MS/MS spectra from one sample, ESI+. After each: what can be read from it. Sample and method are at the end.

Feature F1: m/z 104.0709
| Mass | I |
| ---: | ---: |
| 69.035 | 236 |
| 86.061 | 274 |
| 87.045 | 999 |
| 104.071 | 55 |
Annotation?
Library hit: gamma-Aminobutyric acid; C4H9NO2; [M+H]+; NCCCC(=O)O. Could also be 3-aminoisobutanoic acid (CC(CN)C(=O)O). tR 717 s.

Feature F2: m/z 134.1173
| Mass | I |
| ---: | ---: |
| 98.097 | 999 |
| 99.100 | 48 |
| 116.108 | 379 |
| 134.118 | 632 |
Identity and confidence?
Main product ions: 116.108 C6H14NO+, 98.097 C6H12N+. Neutral formula C6H15NO2 ([M+H]+); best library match Diisopropanolamine, SMILES CC(O)CNCC(C)O. tR 435 s.

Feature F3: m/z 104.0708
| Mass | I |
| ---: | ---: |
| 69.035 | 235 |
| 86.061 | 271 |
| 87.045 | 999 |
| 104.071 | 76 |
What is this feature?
[M+H]+ of gamma-Aminobutyric acid (C4H9NO2); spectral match. NCCCC(=O)O The spectrum does not separate it from 3-aminoisobutanoic acid (CC(CN)C(=O)O). tR 727 s.

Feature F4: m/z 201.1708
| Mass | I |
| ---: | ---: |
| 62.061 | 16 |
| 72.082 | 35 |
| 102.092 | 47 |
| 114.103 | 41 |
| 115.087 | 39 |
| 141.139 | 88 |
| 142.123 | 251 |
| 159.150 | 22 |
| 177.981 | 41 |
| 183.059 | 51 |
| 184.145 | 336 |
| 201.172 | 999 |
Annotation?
[M+H]+ of C9H20N4O; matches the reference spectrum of CCCC(=O)NCCCCN=C(N)N. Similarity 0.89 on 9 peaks. tR 464 s.

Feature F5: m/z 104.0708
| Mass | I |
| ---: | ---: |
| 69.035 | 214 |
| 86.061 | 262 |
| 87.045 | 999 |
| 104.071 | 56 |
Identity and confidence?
C4H9NO2, seen as [M+H]+. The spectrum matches gamma-Aminobutyric acid, NCCCC(=O)O (MSI level 2). The spectrum does not separate it from 3-aminoisobutanoic acid (CC(CN)C(=O)O). tR 748 s.

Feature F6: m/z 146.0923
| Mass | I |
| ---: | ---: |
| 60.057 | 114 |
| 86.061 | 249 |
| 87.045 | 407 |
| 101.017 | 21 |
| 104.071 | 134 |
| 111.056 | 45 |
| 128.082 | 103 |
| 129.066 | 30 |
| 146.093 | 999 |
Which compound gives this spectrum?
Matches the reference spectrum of 4-guanidinobutanoic acid. Formula C5H11N3O2, ion [M+H]+, structure NC(N)=NCCCC(=O)O. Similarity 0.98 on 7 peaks. tR 696 s.

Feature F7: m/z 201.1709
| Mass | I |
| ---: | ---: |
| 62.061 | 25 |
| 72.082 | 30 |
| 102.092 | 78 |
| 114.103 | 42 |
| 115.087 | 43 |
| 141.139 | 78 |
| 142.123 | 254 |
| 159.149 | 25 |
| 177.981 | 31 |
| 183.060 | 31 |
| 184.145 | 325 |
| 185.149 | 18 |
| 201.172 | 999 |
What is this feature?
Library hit: CCCC(=O)NCCCCN=C(N)N; C9H20N4O; [M+H]+. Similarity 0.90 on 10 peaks. tR 453 s.

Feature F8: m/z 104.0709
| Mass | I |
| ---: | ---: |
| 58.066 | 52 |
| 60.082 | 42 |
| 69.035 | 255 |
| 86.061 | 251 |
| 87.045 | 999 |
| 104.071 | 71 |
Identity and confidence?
[M+H]+ of gamma-Aminobutyric acid (C4H9NO2); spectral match. NCCCC(=O)O Ambiguous: 3-aminoisobutanoic acid (CC(CN)C(=O)O) fits too. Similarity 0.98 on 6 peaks. tR 759 s.

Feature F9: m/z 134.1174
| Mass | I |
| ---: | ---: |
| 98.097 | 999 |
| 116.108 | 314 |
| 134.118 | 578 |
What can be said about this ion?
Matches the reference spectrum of Diisopropanolamine. Formula C6H15NO2, ion [M+H]+, structure CC(O)CNCC(C)O. Isomers are not excluded. tR 492 s.

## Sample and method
Sample origin: Geodermatophilaceae_bacterium
Instrument: Q Exactive
Study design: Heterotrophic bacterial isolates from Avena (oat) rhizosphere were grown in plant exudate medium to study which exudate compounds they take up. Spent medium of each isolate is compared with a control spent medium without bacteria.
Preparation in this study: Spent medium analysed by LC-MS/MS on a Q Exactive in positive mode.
Sample metadata: method: Q Exactive, positive mode, LC-MS/MS; treatment: bacterial isolate incubation in plant exudates; material: spent medium; strain: URHB0062
Study: Avena isolates exudates uptake
Tags: Avena, isolates, exudates, uptake
